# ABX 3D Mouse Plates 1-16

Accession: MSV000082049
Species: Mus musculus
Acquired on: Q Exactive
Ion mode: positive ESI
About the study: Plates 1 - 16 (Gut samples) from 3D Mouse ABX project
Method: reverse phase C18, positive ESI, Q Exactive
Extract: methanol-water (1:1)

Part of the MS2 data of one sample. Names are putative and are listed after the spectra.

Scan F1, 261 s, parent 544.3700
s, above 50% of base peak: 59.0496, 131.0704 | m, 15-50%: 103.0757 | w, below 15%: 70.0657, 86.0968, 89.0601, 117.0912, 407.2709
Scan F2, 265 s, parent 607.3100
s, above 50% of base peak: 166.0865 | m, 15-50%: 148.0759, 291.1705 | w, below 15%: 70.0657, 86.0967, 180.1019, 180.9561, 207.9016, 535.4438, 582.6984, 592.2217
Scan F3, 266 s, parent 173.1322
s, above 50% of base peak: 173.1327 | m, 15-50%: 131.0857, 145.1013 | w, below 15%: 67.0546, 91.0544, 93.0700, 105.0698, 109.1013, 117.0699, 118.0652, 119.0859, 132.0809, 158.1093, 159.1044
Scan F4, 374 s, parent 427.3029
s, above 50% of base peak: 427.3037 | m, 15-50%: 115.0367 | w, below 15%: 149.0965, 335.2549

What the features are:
F1 (544.3700): Best formula C25H50O11 as [M+NH4]+; not identified further.
Peaks: 59.0496 C3H7O+; 103.0757 C5H11O2+; 117.0912 C6H13O2+; 131.0704 C6H11O3+
F2 (607.3100): Likely formula C33H42N4O7 ([M+H]+, ion C33H43N4O7+). Class: Tetrapyrroles and derivatives.
Peaks: 86.0967 C5H12N+; 148.0759 C9H10NO+; 166.0865 C9H12NO2+; 291.1705 C16H23N2O3+
F3 (173.1322): Composition C13H17+; not identified further.
Peaks: 67.0546 C5H7+; 91.0544 C7H7+; 93.0700 C7H9+; 105.0698 C8H9+; 109.1013 C8H13+; 117.0699 C9H9+; 119.0859 C9H11+; 131.0857 C10H11+; 145.1013 C11H13+; 158.1093 C12H14+•; 173.1327 C13H17+ precursor
Ranked candidates: 1,1,6-Trimethyl-1,2-dihydronaphthalene, Cc1ccc2c(c1)C=CCC2(C)C as [M+H]+: 19%; 4,6,7-trimethyl-1,2,3,4-tetrahydronaphthalen-1-ol, Cc1cc2c(cc1C)C(O)CCC2C as [M+H-H2O]+: 9%; 2,2,4,7-tetramethyl-1,3-dihydroinden-1-ol, Cc1ccc(C)c2c1CC(C)(C)C2O as [M+H-H2O]+: 5%; not listed: 67%
F4 (427.3029): Likely formula C22H44O6 ([M+Na]+, ion C22H44NaO6+).
Peaks: 115.0367 C3H8NaO3+; 149.0965 C10H13O+; 335.2549 C19H36NaO3+; 427.3037 C22H44NaO6+ precursor
